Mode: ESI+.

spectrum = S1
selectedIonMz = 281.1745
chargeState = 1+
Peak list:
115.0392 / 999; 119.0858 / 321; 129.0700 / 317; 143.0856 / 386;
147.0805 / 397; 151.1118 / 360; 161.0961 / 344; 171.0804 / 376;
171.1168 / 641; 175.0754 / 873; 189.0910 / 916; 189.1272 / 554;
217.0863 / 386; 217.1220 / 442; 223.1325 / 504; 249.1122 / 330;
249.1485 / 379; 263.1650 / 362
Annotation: The ion is C16H25O4+. Estimated probability 1.00. RT 512 s.
Peak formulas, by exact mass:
115.0392 C5H7O3+
119.0858 C9H11+
129.0700 C10H9+
143.0856 C11H11+
147.0805 C10H11O+
151.1118 C10H15O+
161.0961 C11H13O+
171.1168 C13H15+
189.1272 C13H17O+ loss of C3H8O3
217.1220 C14H17O2+ loss of C2H8O2
223.1325 C13H19O3+ loss of C3H6O
249.1485 C15H21O3+ loss of CH4O
263.1650 C16H23O3+ loss of H2O

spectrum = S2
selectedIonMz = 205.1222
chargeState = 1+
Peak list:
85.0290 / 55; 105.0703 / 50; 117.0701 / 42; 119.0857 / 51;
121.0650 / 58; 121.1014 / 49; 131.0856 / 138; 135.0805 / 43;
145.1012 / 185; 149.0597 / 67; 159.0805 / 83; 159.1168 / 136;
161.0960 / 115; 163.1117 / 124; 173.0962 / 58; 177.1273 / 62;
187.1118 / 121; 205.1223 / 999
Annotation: The ion is C13H17O2+. Estimated probability 1.00. RT 512 s.
Peak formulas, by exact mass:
85.0290 C4H5O2+
105.0703 C8H9+
117.0701 C9H9+ loss of C4H8O2
119.0857 C9H11+ loss of C4H6O2
121.0650 C8H9O+ loss of C5H8O
149.0597 C9H9O2+ loss of C4H8
159.0805 C11H11O+ loss of C2H6O
159.1168 C12H15+ loss of CH2O2
161.0960 C11H13O+ loss of C2H4O
163.1117 C11H15O+ loss of C2H2O
173.0962 C12H13O+ loss of CH4O
177.1273 C12H17O+ loss of CO
187.1118 C13H15O+ loss of H2O
205.1223 C13H17O2+ precursor

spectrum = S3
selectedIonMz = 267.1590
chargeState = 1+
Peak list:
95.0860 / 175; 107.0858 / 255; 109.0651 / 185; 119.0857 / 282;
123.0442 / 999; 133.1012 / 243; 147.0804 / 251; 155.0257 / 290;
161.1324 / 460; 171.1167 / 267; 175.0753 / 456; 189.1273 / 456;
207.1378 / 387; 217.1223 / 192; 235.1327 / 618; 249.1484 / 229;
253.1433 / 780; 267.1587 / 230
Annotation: The ion is C15H23O4+. Estimated probability 1.00. RT 513 s.
Peak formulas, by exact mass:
95.0860 C7H11+
107.0858 C8H11+
109.0651 C7H9O+
119.0857 C9H11+
123.0442 C7H7O2+
147.0804 C10H11O+
161.1324 C12H17+
171.1167 C13H15+ loss of C2H8O4
189.1273 C13H17O+ loss of C2H6O3
207.1378 C13H19O2+ loss of C2H4O2
217.1223 C14H17O2+ loss of CH6O2
235.1327 C14H19O3+ loss of CH4O
249.1484 C15H21O3+ loss of H2O
253.1433 C14H21O4+ loss of CH2
267.1587 C15H23O4+ precursor

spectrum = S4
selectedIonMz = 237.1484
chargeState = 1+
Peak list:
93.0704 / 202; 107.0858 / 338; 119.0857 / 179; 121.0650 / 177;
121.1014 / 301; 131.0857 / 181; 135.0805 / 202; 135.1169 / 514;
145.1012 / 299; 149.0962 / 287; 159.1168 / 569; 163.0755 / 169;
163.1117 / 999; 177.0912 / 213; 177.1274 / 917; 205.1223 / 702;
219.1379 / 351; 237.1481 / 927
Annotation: C14H21O3+; most likely C14H20O3 as [M+H]+. No structure assigned. Estimated probability 0.89. RT 513 s.
Peak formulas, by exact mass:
93.0704 C7H9+
107.0858 C8H11+
119.0857 C9H11+
121.0650 C8H9O+
135.1169 C10H15+
149.0962 C10H13O+ loss of C4H8O2
159.1168 C12H15+ loss of C2H6O3
163.0755 C10H11O2+ loss of C4H10O
163.1117 C11H15O+ loss of C3H6O2
177.0912 C11H13O2+ loss of C3H8O
177.1274 C12H17O+ loss of C2H4O2
205.1223 C13H17O2+ loss of CH4O
219.1379 C14H19O2+ loss of H2O
237.1481 C14H21O3+ precursor

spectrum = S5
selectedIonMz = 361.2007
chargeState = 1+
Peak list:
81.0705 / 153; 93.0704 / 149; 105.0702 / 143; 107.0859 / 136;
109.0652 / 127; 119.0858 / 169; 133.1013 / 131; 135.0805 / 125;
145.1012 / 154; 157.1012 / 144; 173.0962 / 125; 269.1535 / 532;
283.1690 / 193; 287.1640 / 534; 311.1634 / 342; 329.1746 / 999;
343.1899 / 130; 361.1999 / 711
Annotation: The ion is C21H29O5+. Estimated probability 1.00. RT 514 s.
Peak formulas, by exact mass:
81.0705 C6H9+
93.0704 C7H9+
105.0702 C8H9+
107.0859 C8H11+
109.0652 C7H9O+
119.0858 C9H11+
157.1012 C12H13+
173.0962 C12H13O+
269.1535 C18H21O2+ loss of C3H8O3
283.1690 C19H23O2+ loss of C2H6O3
287.1640 C18H23O3+ loss of C3H6O2
329.1746 C20H25O4+ loss of CH4O
343.1899 C21H27O4+ loss of H2O
361.1999 C21H29O5+ precursor

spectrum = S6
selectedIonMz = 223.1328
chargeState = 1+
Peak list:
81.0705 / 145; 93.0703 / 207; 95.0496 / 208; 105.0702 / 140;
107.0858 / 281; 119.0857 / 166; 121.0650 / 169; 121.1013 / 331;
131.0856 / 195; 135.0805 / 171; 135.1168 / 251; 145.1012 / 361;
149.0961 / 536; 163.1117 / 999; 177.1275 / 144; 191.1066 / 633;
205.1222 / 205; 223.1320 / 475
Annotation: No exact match. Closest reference: Methyl jasmonate, CCC=CCC1C(=O)CCC1CC(=O)OC ([M+H]+ 225.1485), shifted by -2.0157 (-H2). Ion C13H19O3+, neutral C13H18O3. The link is tentative. Possibly an in-source product of S1. RT 514 s.
Peak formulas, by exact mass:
81.0705 C6H9+
93.0703 C7H9+
95.0496 C6H7O+
105.0702 C8H9+
107.0858 C8H11+
119.0857 C9H11+
121.0650 C8H9O+
149.0961 C10H13O+ loss of C3H6O2
163.1117 C11H15O+ loss of C2H4O2
191.1066 C12H15O2+ loss of CH4O
205.1222 C13H17O2+ loss of H2O
223.1320 C13H19O3+ precursor

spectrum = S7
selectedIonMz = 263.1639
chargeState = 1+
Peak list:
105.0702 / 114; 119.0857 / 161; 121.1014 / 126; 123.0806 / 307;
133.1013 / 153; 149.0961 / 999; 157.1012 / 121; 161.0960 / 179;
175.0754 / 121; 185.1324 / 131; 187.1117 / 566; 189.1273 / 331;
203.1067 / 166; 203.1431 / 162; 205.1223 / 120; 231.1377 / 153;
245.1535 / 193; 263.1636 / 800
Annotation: The ion is C16H23O3+. Estimated probability 1.00. RT 515 s.
Peak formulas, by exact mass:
105.0702 C8H9+
119.0857 C9H11+
123.0806 C8H11O+
149.0961 C10H13O+
157.1012 C12H13+
161.0960 C11H13O+
175.0754 C11H11O2+ loss of C5H12O
185.1324 C14H17+ loss of C2H6O3
187.1117 C13H15O+ loss of C3H8O2
189.1273 C13H17O+ loss of C3H6O2
203.1067 C13H15O2+ loss of C3H8O
203.1431 C14H19O+ loss of C2H4O2
205.1223 C13H17O2+ loss of C3H6O
231.1377 C15H19O2+ loss of CH4O
245.1535 C16H21O2+ loss of H2O
263.1636 C16H23O3+ precursor

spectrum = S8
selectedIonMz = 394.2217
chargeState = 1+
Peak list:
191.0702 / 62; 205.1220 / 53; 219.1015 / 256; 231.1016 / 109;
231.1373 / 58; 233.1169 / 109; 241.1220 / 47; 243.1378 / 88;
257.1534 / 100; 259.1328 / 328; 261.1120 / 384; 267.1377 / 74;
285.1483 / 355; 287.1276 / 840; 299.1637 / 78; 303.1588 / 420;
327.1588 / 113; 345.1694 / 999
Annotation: C21H32NO6+; most likely C21H28O6 as [M+NH4]+. No structure assigned. Estimated probability 0.98. RT 517 s.
Peak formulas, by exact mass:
191.0702 C11H11O3+
205.1220 C13H17O2+
219.1015 C13H15O3+
231.1016 C14H15O3+
231.1373 C15H19O2+
233.1169 C14H17O3+
243.1378 C16H19O2+
257.1534 C17H21O2+
259.1328 C16H19O3+
261.1120 C15H17O4+
267.1377 C18H19O2+
285.1483 C18H21O3+
299.1637 C19H23O3+ loss of C2H9NO3
303.1588 C18H23O4+ loss of C3H9NO2
327.1588 C20H23O4+ loss of CH9NO2
345.1694 C20H25O5+ loss of CH7NO

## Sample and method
Source given for the study: environmental samples
Mass spectrometer: Q Exactive
Method: positive mode
Material: seawater dissolved organic matter
Extract: PPL solid-phase extraction
Project: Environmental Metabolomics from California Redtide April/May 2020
